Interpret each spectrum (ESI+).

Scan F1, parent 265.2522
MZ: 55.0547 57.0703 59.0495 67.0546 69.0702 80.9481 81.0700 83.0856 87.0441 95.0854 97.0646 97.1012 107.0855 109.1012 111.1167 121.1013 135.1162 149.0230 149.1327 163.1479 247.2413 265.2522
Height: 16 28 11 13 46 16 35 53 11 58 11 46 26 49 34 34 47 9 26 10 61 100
label: [C4H7+] [C4H9+] - [C5H7+] [C5H9+] - [C6H9+] [C6H11+] - [C7H11+] [C6H9O+] [C7H13+] [C8H11+] [C8H13+] [C8H15+] [C9H13+] [C10H15+] - [C11H17+] [C12H19+] [C18H31+ (loss of H2O)] [C18H33O+ (precursor)]
C18H34O2, seen as [M+H-H2O]+: FA 18:1. Observed at 284 s.

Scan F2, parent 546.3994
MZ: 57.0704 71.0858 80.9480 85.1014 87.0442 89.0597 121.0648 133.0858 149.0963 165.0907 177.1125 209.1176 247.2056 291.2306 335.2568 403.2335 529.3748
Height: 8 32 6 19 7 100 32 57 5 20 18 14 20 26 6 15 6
label: [C4H9+] [C5H11+] - [C6H13+] [C4H7O2+] - [C8H9O+] - [C10H13O+] [C10H13O2+] - [C12H17O3+] [C17H27O+] [C19H31O2+] - [C20H35O8+] [C29H53O8+ (loss of NH3)]
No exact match. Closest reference: Nonoxynol-9, CCCCCCCCCc1ccc(OCCOCCOCCOCCOCCOCCOCCOCCOCCO)cc1 ([M+NH4]+ 634.4525), shifted by -88.0524 (-C4H8O2). That gives C29H52O8 ([M+NH4]+). The link is tentative. Observed at 285 s.

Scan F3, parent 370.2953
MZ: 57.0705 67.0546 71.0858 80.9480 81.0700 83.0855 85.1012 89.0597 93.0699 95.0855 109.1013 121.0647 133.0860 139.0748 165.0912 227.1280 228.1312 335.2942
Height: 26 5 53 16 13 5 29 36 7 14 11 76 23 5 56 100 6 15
label: [C4H9+] [C5H7+] [C5H11+] - [C6H9+] [C6H11+] [C6H13+] - [C7H9+] [C7H11+] [C8H13+] [C8H9O+] - [C8H11O2+] [C10H13O2+] [C12H19O4+] - -
C21H40NO4+; most likely C21H36O4 as [M+NH4]+. No structure assigned. Likely class: Phenol ethers. Observed at 287 s.
Structure candidates for C21H36O4 [M+NH4]+, most likely first: 0.30 CCCCCCC(C)(C)c1ccc(OCCOCCOCCO)cc1; 0.70 other

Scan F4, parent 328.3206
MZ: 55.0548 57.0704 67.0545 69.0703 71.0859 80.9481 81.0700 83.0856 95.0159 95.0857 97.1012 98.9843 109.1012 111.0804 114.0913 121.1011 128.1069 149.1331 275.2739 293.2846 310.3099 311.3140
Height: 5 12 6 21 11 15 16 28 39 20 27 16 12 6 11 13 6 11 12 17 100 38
label: [C4H7+] [C4H9+] [C5H7+] [C5H9+] [C5H11+] - [C6H9+] [C6H11+] - [C7H11+] [C7H13+] - [C8H13+] [C7H11O+] - [C9H13+] - [C11H17+] [C20H35+ (loss of 2 H2O + NH3)] [C20H37O+ (loss of H2O + NH3)] [C20H40NO+ (loss of H2O)] -
Ion formula C20H42NO2+; adduct and structure open. Observed at 288 s.

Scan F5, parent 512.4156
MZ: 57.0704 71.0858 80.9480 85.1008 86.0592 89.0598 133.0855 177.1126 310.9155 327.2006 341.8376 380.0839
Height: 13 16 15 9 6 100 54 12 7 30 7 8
label: [C4H9+] [C5H11+] - [C6H13+] - [C4H9O2+] [C6H13O3+] [C8H17O4+] - [C14H31O8+] - -
C26H58NO8+; most likely C26H54O8 as [M+NH4]+. No structure assigned. Observed at 291 s.
Structure candidates for C26H54O8 [M+NH4]+, most likely first: 0.30 Dodecylheptaglycol, CCCCCCCCCCCCOCCOCCOCCOCCOCCOCCOCCO; 0.05 CCCCCCCCCCC(C)OCCOCCOCCOCCOCCOCCOCCO (in silico); 0.65 other

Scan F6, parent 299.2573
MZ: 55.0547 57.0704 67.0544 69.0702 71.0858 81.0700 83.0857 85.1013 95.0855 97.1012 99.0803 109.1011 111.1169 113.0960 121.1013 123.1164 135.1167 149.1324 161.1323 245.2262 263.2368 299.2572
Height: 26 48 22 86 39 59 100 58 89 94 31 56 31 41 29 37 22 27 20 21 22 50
label: [C4H7+] [C4H9+] [C5H7+] [C5H9+] [C5H11+] [C6H9+] [C6H11+] [C6H13+] [C7H11+] [C7H13+] [C6H11O+] [C8H13+] [C8H15+] [C7H13O+] [C9H13+] [C9H15+] [C10H15+] [C11H17+] [C12H17+] [C18H29+ (loss of 3 H2O)] [C18H31O+ (loss of 2 H2O)] [C18H35O3+ (precursor)]
Ion formula C18H35O3+; adduct and structure open. Observed at 291 s.

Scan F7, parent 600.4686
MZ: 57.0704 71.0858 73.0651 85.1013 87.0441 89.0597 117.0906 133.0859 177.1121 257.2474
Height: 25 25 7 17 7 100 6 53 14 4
label: [C4H9+] [C5H11+] [C4H9O+] [C6H13+] - [C4H9O2+] [C6H13O2+] [C6H13O3+] [C8H17O4+] [C16H33O2+]
[M+NH4]+, C30H62O10, CCCCCCCCCCCCOCCOCCOCCOCCOCCOCCOCCOCCOCCO, Polidocanol [level 2] Chain isomers are possible. Observed at 292 s.

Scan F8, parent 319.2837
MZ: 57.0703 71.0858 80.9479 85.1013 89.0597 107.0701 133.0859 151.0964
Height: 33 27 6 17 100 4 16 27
label: [C4H9+] [C5H11+] - [C6H13+] - [C4H11O3+] - [C6H15O4+]
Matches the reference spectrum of Triethylene Glycol Monododecyl Ether. Formula C18H38O4, ion [M+H]+, structure CCCCCCCCCCCCOCCOCCOCCO. Branching and double-bond position are not determined by this spectrum. Observed at 296 s.

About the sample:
Organism: Leptospira
Acquired on: Q Exactive
Preparation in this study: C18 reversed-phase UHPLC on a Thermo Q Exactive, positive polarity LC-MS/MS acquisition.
Sample: method: C18 RP-UHPLC Q Exactive positive mode; run type: standard; material: standard mix
Repository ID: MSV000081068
